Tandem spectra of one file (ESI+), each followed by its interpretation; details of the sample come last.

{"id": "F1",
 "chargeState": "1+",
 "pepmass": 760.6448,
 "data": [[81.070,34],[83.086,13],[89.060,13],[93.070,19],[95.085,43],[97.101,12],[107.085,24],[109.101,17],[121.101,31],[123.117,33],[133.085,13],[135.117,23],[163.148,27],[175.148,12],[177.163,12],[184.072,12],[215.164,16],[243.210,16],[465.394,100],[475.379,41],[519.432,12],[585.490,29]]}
Level 3: TG 44:4 | C47H82O6 | [M+NH4]+. Sum composition; the individual chains are not resolved. Elutes at 19.1 min. Collision energy 30.
Peaks: 81.070: C6H9+; 83.086: C6H11+; 93.070: C7H9+; 95.085: C7H11+; 97.101: C7H13+; 107.085: C8H11+; 109.101: C8H13+; 121.101: C9H13+; 123.117: C9H15+; 135.117: C10H15+; 163.148: C12H19+; 175.148: C13H19+; 177.163: C13H21+; 215.164: C12H23O3+; 243.210: C18H27+; 465.394: C29H53O4+

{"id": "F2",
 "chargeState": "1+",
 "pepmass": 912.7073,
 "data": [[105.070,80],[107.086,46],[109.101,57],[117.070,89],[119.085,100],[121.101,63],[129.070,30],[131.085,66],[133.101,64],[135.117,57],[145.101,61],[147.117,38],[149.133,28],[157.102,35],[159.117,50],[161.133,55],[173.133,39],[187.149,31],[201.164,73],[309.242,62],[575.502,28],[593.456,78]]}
Ion formula probably C59H94NO6+. Elutes at 19.1 min. Collision energy 30.
Peaks: 105.070: C8H9+; 107.086: C8H11+; 109.101: C8H13+; 117.070: C9H9+; 119.085: C9H11+; 121.101: C9H13+; 129.070: C10H9+; 131.085: C10H11+; 133.101: C10H13+; 135.117: C10H15+; 145.101: C11H13+; 147.117: C11H15+; 149.133: C11H17+; 159.117: C12H15+; 161.133: C12H17+; 187.149: C14H19+; 201.164: C15H21+; 309.242: C19H33O3+; 575.502: C37H67O4+; 593.456: C39H61O4+

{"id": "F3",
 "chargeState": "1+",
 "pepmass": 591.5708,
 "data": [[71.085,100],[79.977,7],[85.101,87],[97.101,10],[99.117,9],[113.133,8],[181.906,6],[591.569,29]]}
Level 4: C39H75O3+. Elutes at 19.1 min. Collision energy 30.
Peaks: 71.085: C5H11+; 85.101: C6H13+; 97.101: C7H13+; 99.117: C7H15+; 113.133: C8H17+; 591.569: C39H75O3+ (precursor)

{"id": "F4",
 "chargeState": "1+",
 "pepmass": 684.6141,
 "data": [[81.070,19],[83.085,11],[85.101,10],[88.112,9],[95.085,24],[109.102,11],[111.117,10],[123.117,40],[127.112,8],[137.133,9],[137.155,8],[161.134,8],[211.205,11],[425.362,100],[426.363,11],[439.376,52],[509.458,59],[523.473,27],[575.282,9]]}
[M+NH4]+ of TG 38:0, C41H78O6 (rule-based lipid annotation). Sum composition; the individual chains are not resolved. Elutes at 19.1 min. Collision energy 30.
Peaks: 81.070: C6H9+; 83.085: C6H11+; 85.101: C6H13+; 88.112: C5H14N+; 95.085: C7H11+; 109.102: C8H13+; 111.117: C8H15+; 123.117: C9H15+; 127.112: C8H15O+; 137.133: C10H17+; 211.205: C14H27O+; 425.362: C26H49O4+; 439.376: C27H51O4+

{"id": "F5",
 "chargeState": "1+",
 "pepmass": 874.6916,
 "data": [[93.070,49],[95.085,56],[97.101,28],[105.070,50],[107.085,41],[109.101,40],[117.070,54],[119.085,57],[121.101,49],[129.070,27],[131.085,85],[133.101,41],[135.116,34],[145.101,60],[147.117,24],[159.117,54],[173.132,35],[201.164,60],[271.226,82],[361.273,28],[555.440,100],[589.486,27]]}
Ion formula probably C56H92NO6+. Elutes at 19.1 min. Collision energy 30.
Peaks: 93.070: C7H9+; 95.085: C7H11+; 97.101: C7H13+; 105.070: C8H9+; 107.085: C8H11+; 109.101: C8H13+; 117.070: C9H9+; 119.085: C9H11+; 121.101: C9H13+; 129.070: C10H9+; 131.085: C10H11+; 133.101: C10H13+; 135.116: C10H15+; 145.101: C11H13+; 147.117: C11H15+; 159.117: C12H15+; 173.132: C13H17+; 201.164: C15H21+; 271.226: C16H31O3+; 361.273: C23H37O3+; 555.440: C36H59O4+

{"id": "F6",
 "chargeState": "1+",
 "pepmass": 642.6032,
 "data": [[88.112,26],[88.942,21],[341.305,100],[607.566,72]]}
Composition C39H80NO5+; not identified further. Class: Glycerolipids. Confidence 1.00. Elutes at 19.1 min. Collision energy 30.
Peaks: 341.305: C21H41O3+; 607.566: C39H75O4+ loss of H2O + NH3

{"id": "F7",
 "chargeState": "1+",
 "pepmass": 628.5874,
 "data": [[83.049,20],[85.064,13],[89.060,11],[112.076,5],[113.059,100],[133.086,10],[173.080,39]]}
Ion formula probably C38H78NO5+. Confidence 0.79. Elutes at 19.1 min. Collision energy 30.
Peaks: 83.049: C5H7O+; 85.064: C5H9O+; 113.059: C6H9O2+; 173.080: C8H13O4+

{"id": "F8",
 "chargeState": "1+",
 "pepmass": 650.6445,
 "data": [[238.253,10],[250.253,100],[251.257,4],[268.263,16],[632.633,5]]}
Likely formula C42H83NO3 ([M+H]+, ion C42H84NO3+). Class: Sphingolipids. Confidence 0.99. Elutes at 19.2 min. Collision energy 30.
Peaks: 238.253: C16H32N+; 250.253: C17H32N+; 268.263: C17H34NO+; 632.633: C42H82NO2+ loss of H2O

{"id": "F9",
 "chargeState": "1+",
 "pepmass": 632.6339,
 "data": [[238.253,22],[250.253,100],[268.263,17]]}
Composition C42H82NO2+; not identified further. Class: Sphingolipids. Confidence 1.00. Elutes at 19.2 min. Collision energy 30.
Peaks: 238.253: C16H32N+; 250.253: C17H32N+; 268.263: C17H34NO+

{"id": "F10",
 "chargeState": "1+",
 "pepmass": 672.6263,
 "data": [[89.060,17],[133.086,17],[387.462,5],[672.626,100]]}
[M+Na]+ of Cer 42:1;O2, C42H83NO3. This ion alone may not settle the call. Confidence 0.90. Elutes at 19.2 min. Collision energy 30.

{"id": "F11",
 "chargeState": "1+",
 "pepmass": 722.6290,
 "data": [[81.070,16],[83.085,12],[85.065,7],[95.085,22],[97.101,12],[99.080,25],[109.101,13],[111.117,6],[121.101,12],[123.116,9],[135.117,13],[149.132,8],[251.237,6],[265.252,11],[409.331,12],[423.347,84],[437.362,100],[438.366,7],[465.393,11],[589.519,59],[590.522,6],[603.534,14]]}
Level 3: TG 41:2 | C44H80O6 | [M+NH4]+. Elutes at 19.2 min. Collision energy 30.
Peaks: 81.070: C6H9+; 83.085: C6H11+; 85.065: C5H9O+; 95.085: C7H11+; 97.101: C7H13+; 99.080: C6H11O+; 109.101: C8H13+; 111.117: C8H15+; 121.101: C9H13+; 123.116: C9H15+; 135.117: C10H15+; 149.132: C11H17+; 251.237: C17H31O+; 265.252: C18H33O+; 409.331: C25H45O4+; 423.347: C26H47O4+; 437.362: C27H49O4+; 465.393: C29H53O4+; 589.519: C38H69O4+; 603.534: C39H71O4+

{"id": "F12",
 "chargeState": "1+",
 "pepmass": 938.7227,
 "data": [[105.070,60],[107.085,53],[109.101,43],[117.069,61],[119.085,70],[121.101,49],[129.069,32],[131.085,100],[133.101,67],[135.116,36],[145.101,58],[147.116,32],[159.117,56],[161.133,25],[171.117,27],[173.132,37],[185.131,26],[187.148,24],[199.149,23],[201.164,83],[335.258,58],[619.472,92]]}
triacylglycerol; TG 58:13; C61H92O6; [M+NH4]+. Elutes at 19.2 min. Collision energy 30.
Peaks: 105.070: C8H9+; 107.085: C8H11+; 109.101: C8H13+; 117.069: C9H9+; 119.085: C9H11+; 121.101: C9H13+; 129.069: C10H9+; 131.085: C10H11+; 133.101: C10H13+; 135.116: C10H15+; 145.101: C11H13+; 147.116: C11H15+; 159.117: C12H15+; 161.133: C12H17+; 171.117: C13H15+; 173.132: C13H17+; 185.131: C14H17+; 187.148: C14H19+; 199.149: C15H19+; 201.164: C15H21+; 335.258: C21H35O3+; 619.472: C41H63O4+

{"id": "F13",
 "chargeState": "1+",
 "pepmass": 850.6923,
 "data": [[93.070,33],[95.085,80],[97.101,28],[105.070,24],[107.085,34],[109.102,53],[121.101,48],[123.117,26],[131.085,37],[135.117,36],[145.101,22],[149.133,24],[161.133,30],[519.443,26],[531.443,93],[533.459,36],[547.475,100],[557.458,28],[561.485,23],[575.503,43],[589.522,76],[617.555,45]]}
Composition C54H92NO6+; not identified further. Class: Glycerolipids. Confidence 0.97. Elutes at 19.3 min. Collision energy 30.
Peaks: 93.070: C7H9+; 95.085: C7H11+; 97.101: C7H13+; 105.070: C8H9+; 107.085: C8H11+; 109.102: C8H13+; 121.101: C9H13+; 123.117: C9H15+; 131.085: C10H11+; 135.117: C10H15+; 145.101: C11H13+; 149.133: C11H17+; 161.133: C12H17+; 519.443: C36H57NO+•; 531.443: C37H57NO+•; 533.459: C37H59NO+•; 547.475: C38H61NO+•; 557.458: C39H59NO+•; 561.485: C36H65O4+; 575.503: C37H67O4+

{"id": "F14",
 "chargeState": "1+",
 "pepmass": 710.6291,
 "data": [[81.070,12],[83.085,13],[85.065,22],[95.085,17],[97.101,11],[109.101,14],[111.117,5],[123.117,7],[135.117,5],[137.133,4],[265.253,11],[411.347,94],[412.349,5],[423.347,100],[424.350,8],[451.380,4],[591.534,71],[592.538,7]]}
[M+NH4]+ of TG 40:1, C43H80O6 (rule-based lipid annotation). Elutes at 19.3 min. Collision energy 30.
Peaks: 81.070: C6H9+; 83.085: C6H11+; 85.065: C5H9O+; 95.085: C7H11+; 97.101: C7H13+; 109.101: C8H13+; 111.117: C8H15+; 123.117: C9H15+; 135.117: C10H15+; 137.133: C10H17+; 265.253: C18H33O+; 411.347: C25H47O4+; 423.347: C26H47O4+; 591.534: C38H71O4+

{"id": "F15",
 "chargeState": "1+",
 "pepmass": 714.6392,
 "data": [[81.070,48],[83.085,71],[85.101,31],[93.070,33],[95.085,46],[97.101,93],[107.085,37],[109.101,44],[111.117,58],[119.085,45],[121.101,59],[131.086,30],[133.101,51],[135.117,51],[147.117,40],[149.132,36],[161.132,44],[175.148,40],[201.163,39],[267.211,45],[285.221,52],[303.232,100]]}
Ion formula probably C46H84NO4+. Confidence 0.75. Elutes at 19.3 min. Collision energy 30.
Peaks: 81.070: C6H9+; 83.085: C6H11+; 85.101: C6H13+; 93.070: C7H9+; 95.085: C7H11+; 97.101: C7H13+; 107.085: C8H11+; 109.101: C8H13+; 111.117: C8H15+; 119.085: C9H11+; 121.101: C9H13+; 131.086: C10H11+; 133.101: C10H13+; 135.117: C10H15+; 147.117: C11H15+; 149.132: C11H17+; 161.132: C12H17+; 175.148: C13H19+; 201.163: C15H21+; 267.211: C20H27+; 285.221: C20H29O+; 303.232: C20H31O2+

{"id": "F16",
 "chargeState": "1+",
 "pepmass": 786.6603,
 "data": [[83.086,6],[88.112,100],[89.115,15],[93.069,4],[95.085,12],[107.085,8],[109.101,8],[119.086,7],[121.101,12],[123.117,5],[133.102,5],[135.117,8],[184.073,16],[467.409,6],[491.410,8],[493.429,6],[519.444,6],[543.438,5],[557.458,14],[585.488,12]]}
Composition C49H88NO6+; not identified further. Class: Glycerolipids. Confidence 0.93. Elutes at 19.3 min. Collision energy 30.
Peaks: 83.086: C6H11+; 93.069: C7H9+; 95.085: C7H11+; 107.085: C8H11+; 109.101: C8H13+; 119.086: C9H11+; 121.101: C9H13+; 123.117: C9H15+; 133.102: C10H13+; 135.117: C10H15+; 184.073: C9H12O4+•; 467.409: C29H55O4+; 491.410: C31H55O4+; 585.488: C38H65O4+

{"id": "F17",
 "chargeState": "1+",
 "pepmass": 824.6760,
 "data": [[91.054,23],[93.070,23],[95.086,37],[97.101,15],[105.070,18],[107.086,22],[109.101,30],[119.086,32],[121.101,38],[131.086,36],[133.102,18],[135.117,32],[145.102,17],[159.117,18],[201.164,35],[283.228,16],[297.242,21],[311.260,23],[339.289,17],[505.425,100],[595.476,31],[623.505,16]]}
Composition C52H90NO6+; not identified further. Class: Glycerolipids. Confidence 1.00. Elutes at 19.3 min. Collision energy 30.
Peaks: 91.054: C7H7+; 93.070: C7H9+; 95.086: C7H11+; 97.101: C7H13+; 105.070: C8H9+; 107.086: C8H11+; 109.101: C8H13+; 119.086: C9H11+; 121.101: C9H13+; 131.086: C10H11+; 133.102: C10H13+; 135.117: C10H15+; 145.102: C11H13+; 159.117: C12H15+; 201.164: C15H21+; 283.228: C20H29N+•; 297.242: C18H33O3+; 311.260: C22H33N+•; 339.289: C21H39O3+; 505.425: C32H57O4+

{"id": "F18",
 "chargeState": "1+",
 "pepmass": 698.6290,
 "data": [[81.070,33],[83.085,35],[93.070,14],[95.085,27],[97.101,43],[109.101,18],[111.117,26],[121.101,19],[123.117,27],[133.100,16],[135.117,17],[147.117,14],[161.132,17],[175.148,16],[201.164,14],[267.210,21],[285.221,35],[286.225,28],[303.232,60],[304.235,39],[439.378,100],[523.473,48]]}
[M+NH4]+ of TG 39:0, C42H80O6 (rule-based lipid annotation). Elutes at 19.3 min. Collision energy 30.
Peaks: 81.070: C6H9+; 83.085: C6H11+; 93.070: C7H9+; 95.085: C7H11+; 97.101: C7H13+; 109.101: C8H13+; 111.117: C8H15+; 121.101: C9H13+; 123.117: C9H15+; 133.100: C10H13+; 135.117: C10H15+; 147.117: C11H15+; 161.132: C12H17+; 175.148: C13H19+; 201.164: C15H21+; 267.210: C20H27+; 285.221: C20H29O+; 303.232: C20H31O2+; 439.378: C27H51O4+

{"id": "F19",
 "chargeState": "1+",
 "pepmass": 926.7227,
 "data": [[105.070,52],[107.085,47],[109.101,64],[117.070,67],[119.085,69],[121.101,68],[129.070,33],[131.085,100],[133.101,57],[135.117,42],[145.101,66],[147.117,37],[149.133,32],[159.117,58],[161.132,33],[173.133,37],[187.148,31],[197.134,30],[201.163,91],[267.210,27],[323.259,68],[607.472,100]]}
Composition C60H96NO6+; not identified further. Class: Glycerolipids. Confidence 0.99. Elutes at 19.4 min. Collision energy 30.
Peaks: 105.070: C8H9+; 107.085: C8H11+; 109.101: C8H13+; 117.070: C9H9+; 119.085: C9H11+; 121.101: C9H13+; 129.070: C10H9+; 131.085: C10H11+; 133.101: C10H13+; 135.117: C10H15+; 145.101: C11H13+; 147.117: C11H15+; 149.133: C11H17+; 159.117: C12H15+; 161.132: C12H17+; 173.133: C13H17+; 187.148: C14H19+; 201.163: C15H21+; 267.210: C20H27+; 323.259: C23H33N+•; 607.472: C40H63O4+

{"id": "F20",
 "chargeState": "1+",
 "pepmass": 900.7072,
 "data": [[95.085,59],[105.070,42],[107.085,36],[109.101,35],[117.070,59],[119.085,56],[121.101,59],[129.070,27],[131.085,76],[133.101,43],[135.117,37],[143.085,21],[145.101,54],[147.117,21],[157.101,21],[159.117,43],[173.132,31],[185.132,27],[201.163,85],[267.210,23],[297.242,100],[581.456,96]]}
Lipid: TG 55:11 (C58H90O6, [M+NH4]+). Elutes at 19.4 min. Collision energy 30.
Peaks: 95.085: C7H11+; 105.070: C8H9+; 107.085: C8H11+; 109.101: C8H13+; 117.070: C9H9+; 119.085: C9H11+; 121.101: C9H13+; 129.070: C10H9+; 131.085: C10H11+; 133.101: C10H13+; 135.117: C10H15+; 143.085: C11H11+; 145.101: C11H13+; 147.117: C11H15+; 157.101: C12H13+; 159.117: C12H15+; 173.132: C13H17+; 185.132: C14H17+; 201.163: C15H21+; 267.210: C20H27+; 297.242: C18H33O3+; 581.456: C38H61O4+

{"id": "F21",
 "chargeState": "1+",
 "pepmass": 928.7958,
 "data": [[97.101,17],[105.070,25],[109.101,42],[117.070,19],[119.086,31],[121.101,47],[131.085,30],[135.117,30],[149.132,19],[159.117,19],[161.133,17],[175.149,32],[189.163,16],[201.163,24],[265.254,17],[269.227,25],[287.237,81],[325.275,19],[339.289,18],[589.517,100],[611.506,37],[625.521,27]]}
Composition C58H106NO7+; not identified further. Class: Glycerolipids. Confidence 0.98. Elutes at 19.4 min. Collision energy 30.
Peaks: 97.101: C7H13+; 105.070: C8H9+; 109.101: C8H13+; 117.070: C9H9+; 119.086: C9H11+; 121.101: C9H13+; 131.085: C10H11+; 135.117: C10H15+; 149.132: C11H17+; 159.117: C12H15+; 161.133: C12H17+; 175.149: C13H19+; 189.163: C14H21+; 201.163: C15H21+; 287.237: C20H31O+; 325.275: C23H35N+•; 339.289: C21H39O3+; 589.517: C38H69O4+

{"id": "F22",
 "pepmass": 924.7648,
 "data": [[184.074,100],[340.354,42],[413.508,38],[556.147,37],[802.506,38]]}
Unknown. Elutes at 19.4 min. Collision energy 30.

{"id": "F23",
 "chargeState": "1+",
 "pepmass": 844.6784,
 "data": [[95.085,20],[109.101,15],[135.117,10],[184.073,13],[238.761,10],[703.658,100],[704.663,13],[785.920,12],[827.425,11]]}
Composition C48H95NO8P+; not identified further. Class: Glycerophospholipids. Confidence 1.00. Elutes at 19.4 min. Collision energy 30.
Peaks: 95.085: C7H11+; 109.101: C8H13+; 135.117: C10H15+; 184.073: C5H15NO4P+; 703.658: C46H87O4+

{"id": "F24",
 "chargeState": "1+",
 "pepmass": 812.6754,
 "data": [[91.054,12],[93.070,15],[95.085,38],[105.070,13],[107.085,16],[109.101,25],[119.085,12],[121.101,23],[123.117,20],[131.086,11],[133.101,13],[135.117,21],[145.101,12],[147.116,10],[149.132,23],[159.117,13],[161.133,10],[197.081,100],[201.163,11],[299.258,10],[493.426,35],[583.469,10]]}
Composition C51H90NO6+; not identified further. Class: Glycerolipids. Confidence 1.00. Elutes at 19.5 min. Collision energy 30.
Peaks: 91.054: C7H7+; 93.070: C7H9+; 95.085: C7H11+; 105.070: C8H9+; 107.085: C8H11+; 109.101: C8H13+; 119.085: C9H11+; 121.101: C9H13+; 123.117: C9H15+; 131.086: C10H11+; 133.101: C10H13+; 135.117: C10H15+; 145.101: C11H13+; 147.116: C11H15+; 149.132: C11H17+; 159.117: C12H15+; 161.133: C12H17+; 197.081: C10H13O4+; 201.163: C15H21+; 299.258: C18H35O3+; 493.426: C34H55NO+•

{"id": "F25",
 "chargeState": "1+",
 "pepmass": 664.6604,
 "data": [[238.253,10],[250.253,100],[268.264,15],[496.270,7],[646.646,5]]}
Likely formula C43H85NO3 ([M+H]+, ion C43H86NO3+). Class: Sphingolipids. Confidence 0.99. Elutes at 19.5 min. Collision energy 30.
Peaks: 238.253: C16H32N+; 250.253: C17H32N+; 268.264: C17H34NO+

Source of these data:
Sample origin: Caenorhabditis elegans
Mass spectrometer: Thermo Orbitrap ID-X Tribrid
Run details: method: positive mode lipidomics, C18; genotype: wild type; material: whole worms (day 1 adults); time: day 1 adult; medium: NGM plates with OP50, 51 mM NaCl; sample source: C.Elegans tissue
Dataset: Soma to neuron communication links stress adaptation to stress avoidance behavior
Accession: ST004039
